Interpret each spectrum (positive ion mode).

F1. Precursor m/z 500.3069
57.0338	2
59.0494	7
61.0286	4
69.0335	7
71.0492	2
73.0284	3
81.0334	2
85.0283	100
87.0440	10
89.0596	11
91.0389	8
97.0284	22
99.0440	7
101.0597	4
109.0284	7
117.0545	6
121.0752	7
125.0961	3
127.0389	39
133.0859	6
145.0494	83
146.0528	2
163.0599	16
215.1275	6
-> Ion C22H46NO11+, likely [M+NH4]+ of C22H42O11; structure open. Estimated probability 0.97. It comes off at 277 s.
Possible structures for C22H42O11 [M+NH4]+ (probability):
decyl beta-maltopyranoside, CCCCCCCCCCOC1OC(CO)C(OC2OC(CO)C(O)C(O)C2O)C(O)C1O, p=9%
CCCCCCCCCCOC1OC(CO)C(O)C(O)C1OC1OC(CO)C(O)C(O)C1O, p=7%
none of these, p=84%
Peak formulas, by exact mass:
59.0494 C3H7O+
61.0286 C2H5O2+
69.0335 C4H5O+
85.0283 C4H5O2+
87.0440 C4H7O2+
89.0596 C4H9O2+
91.0389 C3H7O3+
97.0284 C5H5O2+
99.0440 C5H7O2+
101.0597 C5H9O2+
109.0284 C6H5O2+
117.0545 C5H9O3+
127.0389 C6H7O3+
133.0859 C6H13O3+
145.0494 C6H9O4+
163.0599 C6H11O5+
215.1275 C11H19O4+

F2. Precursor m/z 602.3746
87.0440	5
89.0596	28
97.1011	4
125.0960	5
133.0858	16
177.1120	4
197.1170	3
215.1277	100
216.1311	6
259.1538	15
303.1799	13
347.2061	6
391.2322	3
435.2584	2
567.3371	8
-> Ion C27H56NO13+, likely [M+NH4]+ of C27H52O13; structure open. Estimated probability 0.98. It comes off at 260 s.
Possible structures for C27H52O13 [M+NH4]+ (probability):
O=C(O)CCCCCCCC(=O)OCCOCCOCCOCCOCCOCCOCCOCCOCCO (in silico), p=15%
O=C(CCCCCCCC(=O)OCCOCCOCCOCCOCCO)OCCOCCOCCOCCO (in silico), p=7%
none of these, p=78%
Peak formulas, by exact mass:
87.0440 C4H7O2+
89.0596 C4H9O2+
125.0960 C8H13O+
133.0858 C6H13O3+
177.1120 C8H17O4+
215.1277 C11H19O4+
259.1538 C13H23O5+
303.1799 C15H27O6+
567.3371 C27H51O12+ loss of H2O + NH3

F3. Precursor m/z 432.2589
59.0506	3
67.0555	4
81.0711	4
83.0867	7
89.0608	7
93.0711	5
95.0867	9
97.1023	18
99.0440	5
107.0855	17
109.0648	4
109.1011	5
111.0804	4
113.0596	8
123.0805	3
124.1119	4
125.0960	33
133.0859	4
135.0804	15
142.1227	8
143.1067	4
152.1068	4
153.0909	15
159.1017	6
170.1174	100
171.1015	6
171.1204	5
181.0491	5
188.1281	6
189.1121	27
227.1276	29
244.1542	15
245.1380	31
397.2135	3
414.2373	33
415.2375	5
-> Ion C21H38NO8+, likely [M+H]+ of C21H37NO8; structure open. Estimated probability 0.90. It comes off at 264 s.
Peak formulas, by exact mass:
99.0440 C5H7O2+
107.0855 C8H11+
109.1011 C8H13+
113.0596 C6H9O2+
124.1119 C8H14N+
125.0960 C8H13O+
135.0804 C9H11O+
142.1227 C8H16NO+
153.0909 C9H13O2+
159.1017 C8H15O3+
170.1174 C9H16NO2+
171.1015 C9H15O3+
181.0491 C9H9O4+
188.1281 C9H18NO3+
189.1121 C9H17O4+
227.1276 C12H19O4+
244.1542 C12H22NO4+ loss of C9H16O4
245.1380 C12H21O5+ loss of C9H17NO3

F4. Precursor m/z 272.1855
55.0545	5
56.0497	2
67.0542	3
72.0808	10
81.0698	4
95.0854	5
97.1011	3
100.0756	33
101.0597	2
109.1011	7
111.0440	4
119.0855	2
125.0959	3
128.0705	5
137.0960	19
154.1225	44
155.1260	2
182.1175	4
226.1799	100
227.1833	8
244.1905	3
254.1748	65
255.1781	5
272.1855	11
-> Ion C14H26NO4+, likely [M+H]+ of C14H25NO4; structure open. Estimated probability 0.82. It comes off at 262 s.
Peak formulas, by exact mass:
55.0545 C4H7+
72.0808 C4H10N+
95.0854 C7H11+ loss of C7H15NO4
100.0756 C5H10NO+ loss of C9H16O3
109.1011 C8H13+ loss of C6H13NO4
128.0705 C6H10NO2+ loss of C8H16O2
137.0960 C9H13O+ loss of C5H13NO3
154.1225 C9H16NO+ loss of C5H10O3
182.1175 C10H16NO2+ loss of C4H10O2
226.1799 C13H24NO2+ loss of CH2O2
254.1748 C14H24NO3+ loss of H2O
272.1855 precursor

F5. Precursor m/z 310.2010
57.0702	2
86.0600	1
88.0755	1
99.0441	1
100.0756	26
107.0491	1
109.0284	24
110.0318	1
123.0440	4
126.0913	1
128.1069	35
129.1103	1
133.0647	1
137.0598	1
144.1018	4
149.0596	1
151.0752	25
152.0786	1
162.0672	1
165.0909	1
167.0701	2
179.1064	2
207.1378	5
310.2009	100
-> The ion is C17H28NO4+. Estimated probability 1.00. It comes off at 263 s.
Peak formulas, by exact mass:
57.0702 C4H9+
100.0756 C5H10NO+
109.0284 C6H5O2+
123.0440 C7H7O2+ loss of C10H21NO2
128.1069 C7H14NO+ loss of C10H14O3
144.1018 C7H14NO2+ loss of C10H14O2
151.0752 C9H11O2+ loss of C8H17NO2
167.0701 C9H11O3+ loss of C8H17NO
179.1064 C11H15O2+ loss of C6H13NO2
207.1378 C13H19O2+ loss of C4H9NO2
310.2009 precursor

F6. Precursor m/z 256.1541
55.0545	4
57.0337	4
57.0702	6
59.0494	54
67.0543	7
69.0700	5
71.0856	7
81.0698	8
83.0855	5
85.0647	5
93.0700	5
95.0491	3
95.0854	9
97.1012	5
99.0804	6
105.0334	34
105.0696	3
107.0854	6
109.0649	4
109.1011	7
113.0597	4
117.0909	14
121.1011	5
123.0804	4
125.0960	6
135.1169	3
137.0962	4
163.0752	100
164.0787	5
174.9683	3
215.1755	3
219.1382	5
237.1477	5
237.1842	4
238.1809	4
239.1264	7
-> The ion is C13H22NO4+. Class: Benzene and substituted derivatives. Estimated probability 1.00. It comes off at 274 s.
Peak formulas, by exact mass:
57.0337 C3H5O+ loss of C10H17NO3
57.0702 C4H9+ loss of C9H13NO4
59.0494 C3H7O+ loss of C10H15NO3
67.0543 C5H7+ loss of C8H15NO4
69.0700 C5H9+ loss of C8H13NO4
71.0856 C5H11+ loss of C8H11NO4
81.0698 C6H9+ loss of C7H13NO4
83.0855 C6H11+ loss of C7H11NO4
85.0647 C5H9O+ loss of C8H13NO3
93.0700 C7H9+ loss of C6H13NO4
95.0854 C7H11+ loss of C6H11NO4
97.1012 C7H13+ loss of C6H9NO4
99.0804 C6H11O+ loss of C7H11NO3
105.0334 C7H5O+ loss of C6H17NO3
107.0854 C8H11+ loss of C5H11NO4
109.1011 C8H13+ loss of C5H9NO4
117.0909 C6H13O2+ loss of C7H9NO2
121.1011 C9H13+ loss of C4H9NO4
125.0960 C8H13O+ loss of C5H9NO3
137.0962 C9H13O+ loss of C4H9NO3
163.0752 C10H11O2+ loss of C3H11NO2

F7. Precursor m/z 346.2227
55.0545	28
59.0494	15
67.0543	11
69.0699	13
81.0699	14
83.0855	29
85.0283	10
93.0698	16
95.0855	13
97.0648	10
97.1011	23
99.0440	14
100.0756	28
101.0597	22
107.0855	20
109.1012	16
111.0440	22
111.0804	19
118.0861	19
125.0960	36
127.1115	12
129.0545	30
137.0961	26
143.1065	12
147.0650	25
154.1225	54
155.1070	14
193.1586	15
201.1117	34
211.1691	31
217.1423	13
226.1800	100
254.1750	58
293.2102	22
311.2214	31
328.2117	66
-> C17H32NO6+ fits the precursor and fragments; [M+H]+ of C17H31NO6. Structure not assigned. It comes off at 250 s.
Peak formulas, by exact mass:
55.0545 C4H7+
59.0494 C3H7O+
67.0543 C5H7+
69.0699 C5H9+
81.0699 C6H9+
83.0855 C6H11+
85.0283 C4H5O2+
93.0698 C7H9+
95.0855 C7H11+
97.0648 C6H9O+
97.1011 C7H13+
99.0440 C5H7O2+
100.0756 C5H10NO+
101.0597 C5H9O2+
107.0855 C8H11+
109.1012 C8H13+
111.0440 C6H7O2+
111.0804 C7H11O+
118.0861 C5H12NO2+
125.0960 C8H13O+
127.1115 C8H15O+
129.0545 C6H9O3+
137.0961 C9H13O+
143.1065 C8H15O2+
147.0650 C6H11O4+ loss of C11H21NO2
154.1225 C9H16NO+ loss of C8H16O5
155.1070 C9H15O2+ loss of C8H17NO4
193.1586 C13H21O+ loss of C4H11NO5
201.1117 C10H17O4+ loss of C7H15NO2
211.1691 C13H23O2+ loss of C4H9NO4
226.1800 C13H24NO2+ loss of C4H8O4
254.1750 C14H24NO3+ loss of C3H8O3
328.2117 C17H30NO5+ loss of H2O

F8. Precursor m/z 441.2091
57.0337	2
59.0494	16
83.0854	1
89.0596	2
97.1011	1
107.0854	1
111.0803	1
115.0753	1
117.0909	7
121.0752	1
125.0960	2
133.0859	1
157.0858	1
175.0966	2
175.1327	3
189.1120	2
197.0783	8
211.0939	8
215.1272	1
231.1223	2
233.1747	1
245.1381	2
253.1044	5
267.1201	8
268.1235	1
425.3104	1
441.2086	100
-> Ion C20H34NaO9+, likely [M+Na]+ of C20H34O9; structure open. Estimated probability 0.94. It comes off at 272 s.
Peak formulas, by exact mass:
57.0337 C3H5O+
59.0494 C3H7O+
83.0854 C6H11+
89.0596 C4H9O2+
97.1011 C7H13+
111.0803 C7H11O+
115.0753 C6H11O2+
117.0909 C6H13O2+
125.0960 C8H13O+
133.0859 C6H13O3+
157.0858 C8H13O3+
175.0966 C8H15O4+
175.1327 C9H19O3+
189.1120 C9H17O4+
197.0783 C8H14NaO4+
211.0939 C9H16NaO4+
215.1272 C11H19O4+
231.1223 C11H19O5+
233.1747 C12H25O4+
245.1381 C12H21O5+ loss of C8H13NaO4
253.1044 C11H18NaO5+ loss of C9H16O4
267.1201 C12H20NaO5+ loss of C8H14O4
441.2086 precursor

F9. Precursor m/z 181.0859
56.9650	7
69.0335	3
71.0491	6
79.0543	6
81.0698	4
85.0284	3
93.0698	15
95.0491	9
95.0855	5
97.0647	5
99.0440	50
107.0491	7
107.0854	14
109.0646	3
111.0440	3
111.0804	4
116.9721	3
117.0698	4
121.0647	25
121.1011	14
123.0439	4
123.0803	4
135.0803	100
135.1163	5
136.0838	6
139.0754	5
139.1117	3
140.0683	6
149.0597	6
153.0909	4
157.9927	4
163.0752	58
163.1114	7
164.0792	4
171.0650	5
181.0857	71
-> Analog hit: Phloroglucinol | Oc1cc(O)cc(O)c1 | [M+H]+ | delta +54.0470 | +C4H6. (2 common, 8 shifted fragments) Ion C10H13O3+, neutral C10H12O3. Treat the relationship as a lead only. It comes off at 253 s.
Peak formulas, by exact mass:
71.0491 C4H7O+ loss of C6H6O2
99.0440 C5H7O2+ loss of C5H6O
107.0854 C8H11+ loss of C2H2O3
111.0804 C7H11O+ loss of C3H2O2
121.0647 C8H9O+ loss of C2H4O2
123.0439 C7H7O2+ loss of C3H6O
135.0803 C9H11O+ loss of CH2O2
153.0909 C9H13O2+ loss of CO
163.0752 C10H11O2+ loss of H2O
181.0857 precursor

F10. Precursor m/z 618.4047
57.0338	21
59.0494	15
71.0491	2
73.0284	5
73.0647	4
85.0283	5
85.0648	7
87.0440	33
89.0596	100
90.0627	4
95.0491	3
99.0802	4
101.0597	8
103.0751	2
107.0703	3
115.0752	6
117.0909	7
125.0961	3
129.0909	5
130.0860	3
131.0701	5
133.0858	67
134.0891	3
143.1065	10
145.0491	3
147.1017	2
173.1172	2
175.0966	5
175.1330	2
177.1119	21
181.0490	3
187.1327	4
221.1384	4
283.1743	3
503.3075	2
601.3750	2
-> The ion is C28H60NO13+. Estimated probability 0.90. It comes off at 253 s.
Peak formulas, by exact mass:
57.0338 C3H5O+
59.0494 C3H7O+
73.0284 C3H5O2+
73.0647 C4H9O+
85.0283 C4H5O2+
85.0648 C5H9O+
87.0440 C4H7O2+
89.0596 C4H9O2+
101.0597 C5H9O2+
115.0752 C6H11O2+
117.0909 C6H13O2+
129.0909 C7H13O2+
131.0701 C6H11O3+
133.0858 C6H13O3+
143.1065 C8H15O2+
175.0966 C8H15O4+
177.1119 C8H17O4+
187.1327 C10H19O3+
221.1384 C10H21O5+

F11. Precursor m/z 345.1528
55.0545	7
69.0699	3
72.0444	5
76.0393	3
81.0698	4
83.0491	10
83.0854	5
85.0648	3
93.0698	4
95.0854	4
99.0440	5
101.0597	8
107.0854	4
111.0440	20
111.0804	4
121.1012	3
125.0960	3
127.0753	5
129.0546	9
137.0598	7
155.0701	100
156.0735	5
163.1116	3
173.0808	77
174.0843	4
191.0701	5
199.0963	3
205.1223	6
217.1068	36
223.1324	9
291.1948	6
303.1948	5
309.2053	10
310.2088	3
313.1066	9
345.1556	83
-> The ion is C16H25O8+. Estimated probability 0.99. It comes off at 272 s.
Peak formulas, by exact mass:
55.0545 C4H7+
81.0698 C6H9+
83.0491 C5H7O+
83.0854 C6H11+
99.0440 C5H7O2+
101.0597 C5H9O2+
111.0440 C6H7O2+
127.0753 C7H11O2+
129.0546 C6H9O3+
137.0598 C8H9O2+
155.0701 C8H11O3+ loss of C8H14O5
173.0808 C8H13O4+ loss of C8H12O4
205.1223 C13H17O2+ loss of C3H8O6
217.1068 C10H17O5+ loss of C6H8O3
223.1324 C13H19O3+ loss of C3H6O5
345.1556 precursor

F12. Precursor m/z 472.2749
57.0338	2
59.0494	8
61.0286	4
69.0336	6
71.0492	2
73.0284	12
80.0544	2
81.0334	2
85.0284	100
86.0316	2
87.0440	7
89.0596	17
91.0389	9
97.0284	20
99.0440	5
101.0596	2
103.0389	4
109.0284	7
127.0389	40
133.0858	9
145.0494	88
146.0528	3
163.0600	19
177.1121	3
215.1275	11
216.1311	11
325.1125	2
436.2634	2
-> Ion C20H42NO11+, likely [M+NH4]+ of C20H38O11; structure open. Class: Fatty Acyls. Estimated probability 0.97. It comes off at 250 s.
Possible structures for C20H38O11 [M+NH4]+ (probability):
CCCCCCCCOC1OC(CO)C(OC2OC(CO)C(O)C(O)C2O)C(O)C1O, p=18%
none of these, p=82%
Peak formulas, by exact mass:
59.0494 C3H7O+
61.0286 C2H5O2+
69.0336 C4H5O+
73.0284 C3H5O2+
85.0284 C4H5O2+
87.0440 C4H7O2+
89.0596 C4H9O2+
91.0389 C3H7O3+
97.0284 C5H5O2+
99.0440 C5H7O2+
109.0284 C6H5O2+
127.0389 C6H7O3+
133.0858 C6H13O3+
145.0494 C6H9O4+
163.0600 C6H11O5+
215.1275 C11H19O4+

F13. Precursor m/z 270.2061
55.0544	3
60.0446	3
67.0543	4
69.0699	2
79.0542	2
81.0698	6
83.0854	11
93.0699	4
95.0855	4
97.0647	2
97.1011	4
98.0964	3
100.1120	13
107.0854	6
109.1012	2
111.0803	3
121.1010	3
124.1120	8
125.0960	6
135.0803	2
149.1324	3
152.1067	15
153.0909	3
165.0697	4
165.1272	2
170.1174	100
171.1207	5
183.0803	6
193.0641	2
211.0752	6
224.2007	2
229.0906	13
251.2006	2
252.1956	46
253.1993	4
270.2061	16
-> Ion C15H28NO3+, likely [M+H]+ of C15H27NO3; structure open. Estimated probability 0.94. It comes off at 276 s.
Peak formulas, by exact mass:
81.0698 C6H9+ loss of C9H19NO3
83.0854 C6H11+ loss of C9H17NO3
93.0699 C7H9+ loss of C8H19NO3
100.1120 C6H14N+ loss of C9H14O3
107.0854 C8H11+ loss of C7H17NO3
124.1120 C8H14N+ loss of C7H14O3
125.0960 C8H13O+ loss of C7H15NO2
152.1067 C9H14NO+ loss of C6H14O2
170.1174 C9H16NO2+ loss of C6H12O
252.1956 C15H26NO2+ loss of H2O
270.2061 precursor

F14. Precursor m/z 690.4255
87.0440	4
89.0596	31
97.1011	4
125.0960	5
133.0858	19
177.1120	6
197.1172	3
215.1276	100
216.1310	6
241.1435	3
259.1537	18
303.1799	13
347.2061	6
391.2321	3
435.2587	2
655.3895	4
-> Ion C31H64NO15+, likely [M+NH4]+ of C31H60O15; structure open. Estimated probability 0.97. It comes off at 265 s.
Possible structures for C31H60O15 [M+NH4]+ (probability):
O=C(O)CCCCCCCC(=O)OCCOCCOCCOCCOCCOCCOCCOCCOCCOCCOCCO (in silico), p=20%
none of these, p=80%
Peak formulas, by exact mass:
87.0440 C4H7O2+
89.0596 C4H9O2+
97.1011 C7H13+
125.0960 C8H13O+
133.0858 C6H13O3+
177.1120 C8H17O4+
215.1276 C11H19O4+
259.1537 C13H23O5+
303.1799 C15H27O6+
347.2061 C17H31O7+
655.3895 C31H59O14+ loss of H2O + NH3

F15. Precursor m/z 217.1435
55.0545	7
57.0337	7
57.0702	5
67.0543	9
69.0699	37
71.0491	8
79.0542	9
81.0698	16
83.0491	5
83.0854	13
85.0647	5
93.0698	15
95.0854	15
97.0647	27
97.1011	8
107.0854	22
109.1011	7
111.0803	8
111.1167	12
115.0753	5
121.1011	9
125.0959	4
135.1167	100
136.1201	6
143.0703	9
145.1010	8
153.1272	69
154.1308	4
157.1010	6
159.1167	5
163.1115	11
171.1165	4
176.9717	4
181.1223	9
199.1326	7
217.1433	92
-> The ion is C11H21O4+. Estimated probability 1.00. It comes off at 262 s.
Peak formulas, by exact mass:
55.0545 C4H7+ loss of C7H14O4
57.0337 C3H5O+ loss of C8H16O3
57.0702 C4H9+ loss of C7H12O4
67.0543 C5H7+ loss of C6H14O4
69.0699 C5H9+ loss of C6H12O4
71.0491 C4H7O+ loss of C7H14O3
79.0542 C6H7+ loss of C5H14O4
81.0698 C6H9+ loss of C5H12O4
83.0491 C5H7O+ loss of C6H14O3
83.0854 C6H11+ loss of C5H10O4
85.0647 C5H9O+ loss of C6H12O3
93.0698 C7H9+ loss of C4H12O4
95.0854 C7H11+ loss of C4H10O4
97.0647 C6H9O+ loss of C5H12O3
97.1011 C7H13+ loss of C4H8O4
107.0854 C8H11+ loss of C3H10O4
109.1011 C8H13+ loss of C3H8O4
111.0803 C7H11O+ loss of C4H10O3
111.1167 C8H15+ loss of C3H6O4
115.0753 C6H11O2+ loss of C5H10O2
121.1011 C9H13+ loss of C2H8O4
125.0959 C8H13O+ loss of C3H8O3
135.1167 C10H15+ loss of CH6O4
143.0703 C7H11O3+ loss of C4H10O
145.1010 C11H13+ loss of H8O4
153.1272 C10H17O+ loss of CH2O2 + H2O
163.1115 C11H15O+ loss of 3 H2O
181.1223 C11H17O2+ loss of 2 H2O
199.1326 C11H19O3+ loss of H2O
217.1433 precursor

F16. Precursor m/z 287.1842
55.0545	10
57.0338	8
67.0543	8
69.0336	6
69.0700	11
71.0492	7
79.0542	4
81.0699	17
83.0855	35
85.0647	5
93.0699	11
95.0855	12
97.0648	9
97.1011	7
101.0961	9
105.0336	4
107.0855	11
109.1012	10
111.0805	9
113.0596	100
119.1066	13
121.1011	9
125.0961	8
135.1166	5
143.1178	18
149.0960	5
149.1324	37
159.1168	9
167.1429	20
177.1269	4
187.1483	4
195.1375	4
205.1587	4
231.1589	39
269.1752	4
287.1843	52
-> Ion C15H27O5+, likely [M+H]+ of C15H26O5; structure open. Estimated probability 0.86. It comes off at 269 s.
Possible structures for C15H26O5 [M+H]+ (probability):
12-(oxiran-2-ylmethoxy)-12-oxododecanoic acid, O=C(O)CCCCCCCCCCC(=O)OCC1CO1, p=11%
O=C1CCCCCCCCCCC(=O)OC(CO)CO1 (in silico), p=3%
none of these, p=86%
Peak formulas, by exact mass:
55.0545 C4H7+
57.0338 C3H5O+
67.0543 C5H7+
69.0336 C4H5O+
69.0700 C5H9+
71.0492 C4H7O+
79.0542 C6H7+
81.0699 C6H9+
83.0855 C6H11+
85.0647 C5H9O+
93.0699 C7H9+ loss of C8H18O5
95.0855 C7H11+ loss of C8H16O5
97.0648 C6H9O+ loss of C9H18O4
97.1011 C7H13+ loss of C8H14O5
101.0961 C6H13O+ loss of C9H14O4
105.0336 C7H5O+ loss of C8H22O4
107.0855 C8H11+ loss of C7H16O5
109.1012 C8H13+ loss of C7H14O5
111.0805 C7H11O+ loss of C8H16O4
113.0596 C6H9O2+ loss of C9H18O3
119.1066 C6H15O2+ loss of C9H12O3
121.1011 C9H13+ loss of C6H14O5
125.0961 C8H13O+ loss of C7H14O4
135.1166 C10H15+ loss of C5H12O5
149.0960 C10H13O+ loss of C5H14O4
149.1324 C11H17+ loss of C4H10O5
159.1168 C12H15+ loss of C3H12O5
167.1429 C11H19O+ loss of C4H8O4
177.1269 C12H17O+ loss of C3H10O4
187.1483 C14H19+ loss of CH8O5
195.1375 C12H19O2+ loss of C3H8O3
205.1587 C14H21O+ loss of CH6O4
231.1589 C12H23O4+ loss of C3H4O
269.1752 C15H25O4+ loss of H2O
287.1843 precursor

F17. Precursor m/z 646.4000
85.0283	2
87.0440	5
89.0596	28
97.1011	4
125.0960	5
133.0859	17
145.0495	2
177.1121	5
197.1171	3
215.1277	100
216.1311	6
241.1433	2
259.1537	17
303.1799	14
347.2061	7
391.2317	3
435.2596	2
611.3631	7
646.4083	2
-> Ion C29H60NO14+, likely [M+NH4]+ of C29H56O14; structure open. Estimated probability 0.99. It comes off at 263 s.
Possible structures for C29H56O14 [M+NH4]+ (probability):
O=C(O)CCCCCCCC(=O)OCCOCCOCCOCCOCCOCCOCCOCCOCCOCCO (in silico), p=16%
none of these, p=84%
Peak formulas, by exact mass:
87.0440 C4H7O2+
89.0596 C4H9O2+
125.0960 C8H13O+
133.0859 C6H13O3+
177.1121 C8H17O4+
215.1277 C11H19O4+
259.1537 C13H23O5+
303.1799 C15H27O6+
347.2061 C17H31O7+
611.3631 C29H55O13+ loss of H2O + NH3

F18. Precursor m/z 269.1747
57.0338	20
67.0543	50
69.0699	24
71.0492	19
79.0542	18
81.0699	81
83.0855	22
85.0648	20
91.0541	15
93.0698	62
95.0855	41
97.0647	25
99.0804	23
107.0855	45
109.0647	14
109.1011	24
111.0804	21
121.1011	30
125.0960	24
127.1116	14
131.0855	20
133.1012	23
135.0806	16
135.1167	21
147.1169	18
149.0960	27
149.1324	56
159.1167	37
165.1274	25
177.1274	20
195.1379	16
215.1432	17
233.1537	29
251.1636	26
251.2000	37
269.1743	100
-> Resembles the [M+H-H2O]+ spectrum of FA 18:2;O3 (m/z 311.2217); the precursor differs by -C3H6. 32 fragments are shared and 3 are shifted. That gives C15H25O4+. The link is tentative. It comes off at 266 s.
Peak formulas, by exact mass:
67.0543 C5H7+
69.0699 C5H9+
79.0542 C6H7+ loss of C9H18O4
81.0699 C6H9+ loss of C9H16O4
83.0855 C6H11+ loss of C9H14O4
91.0541 C7H7+ loss of C8H18O4
93.0698 C7H9+ loss of C8H16O4
95.0855 C7H11+ loss of C8H14O4
97.0647 C6H9O+ loss of C9H16O3
107.0855 C8H11+ loss of C7H14O4
109.0647 C7H9O+ loss of C8H16O3
109.1011 C8H13+ loss of C7H12O4
111.0804 C7H11O+ loss of C8H14O3
121.1011 C9H13+ loss of C6H12O4
125.0960 C8H13O+ loss of C7H12O3
131.0855 C10H11+ loss of C5H14O4
133.1012 C10H13+ loss of C5H12O4
135.0806 C9H11O+ loss of C6H14O3
135.1167 C10H15+ loss of C5H10O4
147.1169 C11H15+ loss of C4H10O4
149.0960 C10H13O+ loss of C5H12O3
149.1324 C11H17+ loss of C4H8O4
159.1167 C12H15+ loss of C3H10O4
165.1274 C11H17O+ loss of C4H8O3
177.1274 C12H17O+ loss of C3H8O3
195.1379 C12H19O2+ loss of C3H6O2
215.1432 C15H19O+ loss of 3 H2O
233.1537 C15H21O2+ loss of 2 H2O
251.1636 C15H23O3+ loss of H2O
269.1743 precursor

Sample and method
Source given for the study: built environment
Instrument: Q Exactive
Material: metal surface swab
Setting: office building
Surface location: microwave handle
Method: C18 positive ESI Q Exactive Plus
Extract: 50% ethanol
Project: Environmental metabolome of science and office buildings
